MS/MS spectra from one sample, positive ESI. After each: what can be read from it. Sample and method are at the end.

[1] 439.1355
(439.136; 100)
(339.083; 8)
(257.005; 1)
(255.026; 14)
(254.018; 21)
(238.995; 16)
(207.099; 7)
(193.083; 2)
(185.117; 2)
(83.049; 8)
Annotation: C22H24NaO8+; most likely C22H24O8 as [M+Na]+. No structure assigned. Likely class: Coumarins and derivatives. Elutes at 6.6 min.
Assigned peaks: 439.136: precursor; 339.083: C17H16NaO6+; 257.005: C11H6NaO6+; 255.026: C12H8NaO5+; 254.018: C12H7NaO5+•; 207.099: C10H16NaO3+; 193.083: C9H14NaO3+; 185.117: C10H17O3+; 83.049: C5H7O+
Ranked candidates for C22H24O8 [M+Na]+: CC=C(C)C(=O)OC(COc1c2occc2c(OC)c2ccc(=O)oc12)C(C)(C)O 27%; 7H-Furo[3,2-g][1]benzopyran, 2-butenoic acid deriv., CC=C(C)C(=O)OC(COc1c2ccoc2c(OC)c2oc(=O)ccc12)C(C)(C)O 25%; other 48%

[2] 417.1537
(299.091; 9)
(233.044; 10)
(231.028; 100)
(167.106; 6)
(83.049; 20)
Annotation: Level 2: [3-hydroxy-1-(4-methoxy-7-oxofuro[3,2-g]chromen-9-yl)oxy-3-methylbutan-2-yl] (E)-2-methylbut-2-enoate | C22H24O8 | [M+H]+ | CC=C(C)C(=O)OC(COc1c2occc2c(OC)c2ccc(=O)oc12)C(C)(C)O. Belongs to Coumarins and derivatives. Elutes at 6.6 min.
Assigned peaks: 299.091: C17H15O5+; 233.044: C12H9O5+; 231.028: C12H7O5+; 167.106: C10H15O2+; 83.049: C5H7O+

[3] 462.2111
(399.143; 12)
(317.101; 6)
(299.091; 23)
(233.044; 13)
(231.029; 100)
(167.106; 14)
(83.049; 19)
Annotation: C24H32NO8+; most likely C24H28O8 as [M+NH4]+. No structure assigned. Likely class: Coumarins and derivatives. Elutes at 6.6 min.
Assigned peaks: 399.143: C22H23O7+ loss of C2H9NO; 317.101: C17H17O6+; 299.091: C17H15O5+; 233.044: C12H9O5+; 231.029: C12H7O5+; 167.106: C10H15O2+; 83.049: C5H7O+
Ranked candidates for C24H28O8 [M+NH4]+: CC=C(C)C(=O)OC(COc1c2occc2c(OC)c2ccc(=O)oc12)C(C)(C)OCC (in silico) 20%; other 80%

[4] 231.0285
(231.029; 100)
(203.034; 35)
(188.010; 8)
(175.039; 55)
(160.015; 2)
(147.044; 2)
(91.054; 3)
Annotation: Ion formula C12H7O5+; adduct and structure open. Elutes at 6.6 min.
Assigned peaks: 231.029: precursor; 203.034: C11H7O4+ loss of CO; 175.039: C10H7O3+ loss of C2O2; 147.044: C9H7O2+ loss of C3O3

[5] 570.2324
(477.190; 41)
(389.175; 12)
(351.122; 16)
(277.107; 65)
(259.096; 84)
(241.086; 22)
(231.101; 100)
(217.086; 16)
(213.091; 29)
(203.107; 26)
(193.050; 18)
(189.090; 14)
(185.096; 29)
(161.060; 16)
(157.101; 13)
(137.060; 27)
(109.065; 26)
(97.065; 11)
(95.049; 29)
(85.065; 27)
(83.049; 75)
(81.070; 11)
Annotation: Ion formula C30H36NO10+; adduct and structure open. Likely class: Naphthopyrans. Elutes at 6.6 min.
Assigned peaks: 477.190: C28H29O7+ loss of C2H7NO3; 389.175: C25H25O4+; 351.122: C21H19O5+; 277.107: C15H17O5+; 259.096: C15H15O4+; 241.086: C15H13O3+; 231.101: C14H15O3+; 217.086: C13H13O3+; 213.091: C14H13O2+; 203.107: C13H15O2+; 193.050: C10H9O4+; 189.090: C12H13O2+; 185.096: C13H13O+; 161.060: C10H9O2+; 157.101: C12H13+; 137.060: C8H9O2+; 109.065: C7H9O+; 97.065: C6H9O+; 95.049: C6H7O+; 85.065: C5H9O+; 83.049: C5H7O+; 81.070: C6H9+

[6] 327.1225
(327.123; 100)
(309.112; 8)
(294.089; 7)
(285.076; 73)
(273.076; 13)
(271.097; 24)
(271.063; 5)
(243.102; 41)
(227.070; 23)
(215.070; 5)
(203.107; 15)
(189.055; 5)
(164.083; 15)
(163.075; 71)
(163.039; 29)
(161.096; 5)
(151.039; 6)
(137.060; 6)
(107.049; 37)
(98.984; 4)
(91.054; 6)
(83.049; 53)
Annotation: Ion formula C19H19O5+; adduct and structure open. Elutes at 6.6 min.
Assigned peaks: 327.123: precursor; 309.112: C19H17O4+ loss of H2O; 294.089: C18H14O4+•; 285.076: C16H13O5+ loss of C3H6; 273.076: C15H13O5+ loss of C4H6; 271.097: C16H15O4+ loss of C3H4O; 243.102: C15H15O3+ loss of C4H4O2; 227.070: C14H11O3+; 215.070: C13H11O3+; 203.107: C13H15O2+; 189.055: C11H9O3+; 164.083: C10H12O2+•; 163.075: C10H11O2+; 163.039: C9H7O3+; 161.096: C11H13O+; 151.039: C8H7O3+; 137.060: C8H9O2+; 107.049: C7H7O+; 91.054: C7H7+; 83.049: C5H7O+

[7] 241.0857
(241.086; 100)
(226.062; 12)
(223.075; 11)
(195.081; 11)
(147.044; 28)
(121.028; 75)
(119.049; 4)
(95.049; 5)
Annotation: Ion formula C15H13O3+; adduct and structure open. Likely class: Linear 1,3-diarylpropanoids. May be an in-source fragment of scan 5. Elutes at 6.6 min.
Assigned peaks: 241.086: precursor; 226.062: C14H10O3+•; 223.075: C15H11O2+ loss of H2O; 195.081: C14H11O+ loss of CH2O2; 147.044: C9H7O2+ loss of C6H6O; 121.028: C7H5O2+; 119.049: C8H7O+; 95.049: C6H7O+

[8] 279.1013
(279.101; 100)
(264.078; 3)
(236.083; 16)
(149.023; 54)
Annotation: Ion formula C18H15O3+; adduct and structure open. Elutes at 6.6 min.
Assigned peaks: 279.101: precursor; 236.083: C16H12O2+•; 149.023: C8H5O3+

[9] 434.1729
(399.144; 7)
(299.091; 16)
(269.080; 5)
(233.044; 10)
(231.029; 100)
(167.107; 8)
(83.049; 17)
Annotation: No confident match or formula. Elutes at 6.7 min.

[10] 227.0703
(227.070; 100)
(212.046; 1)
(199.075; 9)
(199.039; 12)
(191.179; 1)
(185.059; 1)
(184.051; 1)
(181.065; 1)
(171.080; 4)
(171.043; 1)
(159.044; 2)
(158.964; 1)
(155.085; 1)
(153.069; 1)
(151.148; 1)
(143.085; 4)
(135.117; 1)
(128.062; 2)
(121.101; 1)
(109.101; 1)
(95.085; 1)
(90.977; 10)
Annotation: Ion formula C14H11O3+; adduct and structure open. Elutes at 6.7 min.
Assigned peaks: 227.070: precursor; 199.075: C13H11O2+ loss of CO; 199.039: C12H7O3+ loss of C2H4; 185.059: C12H9O2+ loss of C2H2O; 181.065: C13H9O+ loss of CH2O2; 171.080: C12H11O+ loss of C2O2; 171.043: C11H7O2+ loss of C3H4O; 159.044: C10H7O2+ loss of C4H4O; 155.085: C12H11+ loss of C2O3; 153.069: C12H9+ loss of C2H2O3; 143.085: C11H11+ loss of C3O3; 128.062: C10H8+•
Ranked candidates: 8-(2-hydroxypropan-2-yl)furo[2,3-h]chromen-2-one, CC(C)(O)c1cc2c(ccc3ccc(=O)oc32)o1 as [M+H-H2O]+ 4%; 9-prop-2-enylfuro[3,2-g]chromen-7-one, C=CCc1c2occc2cc2ccc(=O)oc12 as [M+H]+ 4%; Oroselone, C=C(C)c1cc2c(ccc3ccc(=O)oc32)o1 as [M+H]+ 3%; other 89%

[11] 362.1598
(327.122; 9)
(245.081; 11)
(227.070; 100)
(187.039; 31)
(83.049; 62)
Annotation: Ion formula C19H24NO6+; adduct and structure open. Likely class: Coumarins and derivatives. Elutes at 6.7 min.
Assigned peaks: 327.122: C19H19O5+ loss of H2O + NH3; 245.081: C14H13O4+; 227.070: C14H11O3+; 187.039: C11H7O3+; 83.049: C5H7O+

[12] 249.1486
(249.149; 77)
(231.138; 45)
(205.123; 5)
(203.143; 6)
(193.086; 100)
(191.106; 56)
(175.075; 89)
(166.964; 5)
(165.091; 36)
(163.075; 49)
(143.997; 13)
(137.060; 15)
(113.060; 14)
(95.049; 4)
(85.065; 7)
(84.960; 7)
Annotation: Ion formula C15H21O3+; adduct and structure open. Elutes at 6.7 min.
Assigned peaks: 249.149: precursor; 231.138: C15H19O2+ loss of H2O; 205.123: C13H17O2+ loss of C2H4O; 203.143: C14H19O+ loss of CH2O2; 193.086: C11H13O3+ loss of C4H8; 191.106: C12H15O2+ loss of C3H6O; 175.075: C11H11O2+ loss of C4H10O; 165.091: C10H13O2+ loss of C5H8O; 163.075: C10H11O2+ loss of C5H10O; 137.060: C8H9O2+; 113.060: C6H9O2+; 95.049: C6H7O+; 85.065: C5H9O+

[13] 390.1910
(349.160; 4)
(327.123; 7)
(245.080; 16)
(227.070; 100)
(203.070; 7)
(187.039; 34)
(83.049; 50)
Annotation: C21H28NO6+; most likely C21H24O6 as [M+NH4]+. No structure assigned. Likely class: Coumarins and derivatives. Elutes at 6.7 min.
Assigned peaks: 327.123: C19H19O5+ loss of C2H9NO; 245.080: C14H13O4+; 227.070: C14H11O3+; 203.070: C12H11O3+; 187.039: C11H7O3+; 83.049: C5H7O+
Ranked candidates for C21H24O6 [M+NH4]+: CC=C(C)C(=O)OC1C(OCC)c2c(ccc3ccc(=O)oc23)OC1(C)C 36%; CCOC1c2c(ccc3ccc(=O)oc23)OC(C)(C)C1OC(=O)C=C(C)C (in silico) 3%; other 61%

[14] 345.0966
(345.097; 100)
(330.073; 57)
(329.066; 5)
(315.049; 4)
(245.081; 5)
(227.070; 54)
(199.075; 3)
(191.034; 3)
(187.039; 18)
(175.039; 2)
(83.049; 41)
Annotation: Ion formula C18H17O7+; adduct and structure open. Likely class: Flavonoids. Elutes at 6.7 min.
Assigned peaks: 345.097: precursor; 330.073: C17H14O7+•; 329.066: C17H13O7+ loss of CH4; 315.049: C16H11O7+ loss of C2H6; 245.081: C14H13O4+; 227.070: C14H11O3+; 199.075: C13H11O2+; 191.034: C10H7O4+; 187.039: C11H7O3+; 175.039: C10H7O3+; 83.049: C5H7O+

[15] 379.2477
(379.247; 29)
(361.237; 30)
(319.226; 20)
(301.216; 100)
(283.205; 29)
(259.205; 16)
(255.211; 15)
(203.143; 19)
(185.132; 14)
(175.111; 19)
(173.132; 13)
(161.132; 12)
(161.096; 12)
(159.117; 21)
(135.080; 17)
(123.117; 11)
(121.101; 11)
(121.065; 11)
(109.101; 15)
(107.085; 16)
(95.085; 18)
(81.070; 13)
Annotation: Neutral formula C22H34O5 ([M+H]+); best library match 5-[5-(acetyloxymethyl)-1,2,4a-trimethyl-7-oxo-3,4,8,8a-tetrahydro-2H-naphthalen-1-yl]-3-methylpentanoic acid, SMILES CC(=O)OCC1=CC(=O)CC2C1(C)CCC(C)C2(C)CCC(C)CC(=O)O. Class: Prenol lipids. Elutes at 6.7 min.
Assigned peaks: 379.247: precursor; 361.237: C22H33O4+ loss of H2O; 319.226: C20H31O3+ loss of C2H4O2; 301.216: C20H29O2+ loss of C2H6O3; 283.205: C20H27O+ loss of C2H8O4; 259.205: C18H27O+; 255.211: C19H27+; 203.143: C14H19O+; 185.132: C14H17+; 175.111: C12H15O+; 173.132: C13H17+; 161.132: C12H17+; 161.096: C11H13O+; 159.117: C12H15+; 135.080: C9H11O+; 123.117: C9H15+; 121.101: C9H13+; 121.065: C8H9O+; 109.101: C8H13+; 107.085: C8H11+; 95.085: C7H11+; 81.070: C6H9+

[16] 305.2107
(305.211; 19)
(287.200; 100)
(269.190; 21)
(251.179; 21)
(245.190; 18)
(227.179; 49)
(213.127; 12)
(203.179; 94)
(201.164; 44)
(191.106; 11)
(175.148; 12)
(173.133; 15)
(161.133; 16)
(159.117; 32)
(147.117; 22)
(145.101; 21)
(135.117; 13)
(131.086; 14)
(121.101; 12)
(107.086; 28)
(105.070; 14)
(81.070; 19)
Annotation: Level 3: related to the [M+H]+ ion of 4-hydroxy-6-[2-(2-methyl-1,2,4a,5,6,7,8,8a-octahydronaphthalen-1-yl)ethyl]oxan-2-one, CC1C=CC2CCCCC2C1CCC1CC(O)CC(=O)O1, with +C (+12.0000 Da). Formula C19H28O3, [M+H]+. The scaffold is a hypothesis. Elutes at 6.8 min.
Assigned peaks: 305.211: precursor; 287.200: C19H27O2+ loss of H2O; 269.190: C19H25O+ loss of 2 H2O; 251.179: C19H23+ loss of 3 H2O; 245.190: C17H25O+ loss of C2H4O2; 227.179: C17H23+ loss of C2H6O3; 203.179: C15H23+; 201.164: C15H21+; 191.106: C12H15O2+; 173.133: C13H17+; 161.133: C12H17+; 159.117: C12H15+; 147.117: C11H15+; 145.101: C11H13+; 135.117: C10H15+; 131.086: C10H11+; 121.101: C9H13+; 107.086: C8H11+; 105.070: C8H9+

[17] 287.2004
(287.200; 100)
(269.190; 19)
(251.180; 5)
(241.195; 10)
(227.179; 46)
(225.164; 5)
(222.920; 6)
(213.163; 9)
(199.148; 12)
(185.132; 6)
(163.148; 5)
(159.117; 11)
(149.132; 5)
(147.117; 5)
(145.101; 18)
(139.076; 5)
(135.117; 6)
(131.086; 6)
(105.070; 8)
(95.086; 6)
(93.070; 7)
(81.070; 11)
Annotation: Ion formula C19H27O2+; adduct and structure open. Possibly an in-source product of scan 16. Elutes at 6.8 min.
Assigned peaks: 287.200: precursor; 269.190: C19H25O+ loss of H2O; 251.180: C19H23+ loss of 2 H2O; 241.195: C18H25+ loss of CH2O2; 227.179: C17H23+ loss of C2H4O2; 225.164: C17H21+ loss of C2H6O2; 213.163: C16H21+ loss of C3H6O2; 199.148: C15H19+ loss of C4H8O2; 185.132: C14H17+; 163.148: C12H19+; 159.117: C12H15+; 149.132: C11H17+; 147.117: C11H15+; 145.101: C11H13+; 139.076: C8H11O2+; 135.117: C10H15+; 131.086: C10H11+; 105.070: C8H9+; 95.086: C7H11+; 93.070: C7H9+; 81.070: C6H9+

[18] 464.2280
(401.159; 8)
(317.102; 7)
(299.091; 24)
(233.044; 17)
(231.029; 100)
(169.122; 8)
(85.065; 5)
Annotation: C24H34NO8+; most likely C24H30O8 as [M+NH4]+. No structure assigned. Likely class: Coumarins and derivatives. Elutes at 6.8 min.
Assigned peaks: 401.159: C22H25O7+ loss of C2H9NO; 317.102: C17H17O6+; 233.044: C12H9O5+; 231.029: C12H7O5+; 169.122: C10H17O2+; 85.065: C5H9O+
Ranked candidates for C24H30O8 [M+NH4]+: CCOC(C)(C)C(COc1c2occc2c(OC)c2ccc(=O)oc12)OC(=O)CC(C)C (in silico) 22%; other 78%

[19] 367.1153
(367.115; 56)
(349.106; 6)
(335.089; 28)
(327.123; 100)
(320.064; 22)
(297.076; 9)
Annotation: C19H20NaO6+; most likely C19H20O6 as [M+Na]+. No structure assigned. Elutes at 6.9 min.
Assigned peaks: 367.115: precursor; 335.089: C18H16NaO5+ loss of CH4O; 327.123: C19H19O5+ loss of HNaO; 297.076: C17H13O5+ loss of C2H7NaO

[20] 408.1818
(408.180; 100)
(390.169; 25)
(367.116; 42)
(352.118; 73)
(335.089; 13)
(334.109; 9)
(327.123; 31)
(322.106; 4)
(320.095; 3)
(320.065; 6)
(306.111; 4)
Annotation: No annotation. Elutes at 6.9 min.

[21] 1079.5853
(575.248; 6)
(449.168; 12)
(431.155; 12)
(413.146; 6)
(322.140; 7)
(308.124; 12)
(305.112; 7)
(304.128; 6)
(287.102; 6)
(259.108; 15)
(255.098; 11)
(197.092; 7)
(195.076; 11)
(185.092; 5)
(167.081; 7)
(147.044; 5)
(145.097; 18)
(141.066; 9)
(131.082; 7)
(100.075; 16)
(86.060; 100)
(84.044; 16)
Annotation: [M+H]+, C51H82N8O17, CCC(C)CC(C)CCCCCCCCC(O)=NC1CC(O)C(O)N=C(O)C2C(O)C(C)CN2C(=O)C(C(O)CC(=N)O)N=C(O)C(C(O)C(O)c2ccc(O)cc2)N=C(O)C2CC(O)CN2C(=O)C(C(C)O)N=C1O, Pneumocandin A0 [level 2] Chain, branch and double-bond positions are not determined. Class: Organic acids and derivatives > Carboxylic acids and derivatives. Elutes at 7.0 min.
Assigned peaks: 449.168: C21H21N8O4+; 305.112: C15H17N2O5+; 287.102: C15H15N2O4+; 259.108: C14H15N2O3+; 255.098: C11H15N2O5+; 197.092: C9H13N2O3+; 195.076: C9H11N2O3+; 185.092: C8H13N2O3+; 167.081: C8H11N2O2+; 147.044: C9H7O2+; 145.097: C6H13N2O2+; 141.066: C6H9N2O2+; 131.082: C5H11N2O2+; 100.075: C5H10NO+; 86.060: C4H8NO+; 84.044: C4H6NO+

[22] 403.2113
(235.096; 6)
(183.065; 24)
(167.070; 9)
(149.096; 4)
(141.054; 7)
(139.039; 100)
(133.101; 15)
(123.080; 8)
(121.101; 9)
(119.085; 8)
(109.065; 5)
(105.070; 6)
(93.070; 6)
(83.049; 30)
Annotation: Ion formula C23H31O6+; adduct and structure open. Likely class: Pyrans. Elutes at 7.1 min.
Assigned peaks: 235.096: C13H15O4+; 183.065: C9H11O4+; 167.070: C9H11O3+; 149.096: C10H13O+; 141.054: C7H9O3+; 139.039: C7H7O3+; 133.101: C10H13+; 123.080: C8H11O+; 121.101: C9H13+; 119.085: C9H11+; 109.065: C7H9O+; 105.070: C8H9+; 93.070: C7H9+; 83.049: C5H7O+

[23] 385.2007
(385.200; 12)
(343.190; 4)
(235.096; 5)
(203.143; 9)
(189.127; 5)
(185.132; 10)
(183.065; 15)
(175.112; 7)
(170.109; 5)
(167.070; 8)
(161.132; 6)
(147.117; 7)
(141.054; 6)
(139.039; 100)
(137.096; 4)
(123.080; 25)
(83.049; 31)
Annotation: Ion formula C23H29O5+; adduct and structure open. Elutes at 7.1 min.
Assigned peaks: 385.200: precursor; 343.190: C21H27O4+ loss of C2H2O; 235.096: C13H15O4+; 203.143: C14H19O+; 189.127: C13H17O+; 185.132: C14H17+; 183.065: C9H11O4+; 175.112: C12H15O+; 167.070: C9H11O3+; 161.132: C12H17+; 147.117: C11H15+; 141.054: C7H9O3+; 139.039: C7H7O3+; 137.096: C9H13O+; 123.080: C8H11O+; 83.049: C5H7O+

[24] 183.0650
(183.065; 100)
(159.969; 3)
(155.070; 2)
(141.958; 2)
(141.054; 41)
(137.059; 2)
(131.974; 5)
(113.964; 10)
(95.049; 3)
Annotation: Ion formula C9H11O4+; adduct and structure open. Possibly an in-source product of scan 22. Elutes at 7.1 min.
Assigned peaks: 183.065: precursor; 155.070: C8H11O3+ loss of CO; 141.054: C7H9O3+ loss of C2H2O; 137.059: C8H9O2+ loss of CH2O2; 95.049: C6H7O+ loss of C3H4O3

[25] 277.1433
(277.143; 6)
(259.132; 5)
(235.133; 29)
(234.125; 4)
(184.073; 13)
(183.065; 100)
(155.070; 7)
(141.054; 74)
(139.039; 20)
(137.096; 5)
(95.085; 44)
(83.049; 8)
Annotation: Ion formula C16H21O4+; adduct and structure open. Likely class: Pyrans. Elutes at 7.1 min.
Assigned peaks: 277.143: precursor; 259.132: C16H19O3+ loss of H2O; 235.133: C14H19O3+ loss of C2H2O; 184.073: C9H12O4+•; 183.065: C9H11O4+ loss of C7H10; 155.070: C8H11O3+; 141.054: C7H9O3+; 139.039: C7H7O3+; 137.096: C9H13O+; 95.085: C7H11+; 83.049: C5H7O+

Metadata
MS platform: Q Exactive
Study design: A natural product standard mixture of about 300 compounds was analysed by LC-MS/MS with post-column infusion of sodium acetate, ammonium acetate or water as control. The design tests whether adduct ion abundances respond to the infused salt, validating ion identity molecular networking.
Preparation in this study: NIH natural product mixture, reversed-phase LC-MS/MS on Q Exactive in data-dependent mode, positive mode, with post-column infusion of salt solution or water; triplicate injections.
Treatment: post-column ammonium acetate
Material: NIH natural product standard mixture
Project: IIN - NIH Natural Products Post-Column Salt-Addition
Keywords: NIH Natural Product Library, MS/MS, Salt Adducts, Ion Identity Networking
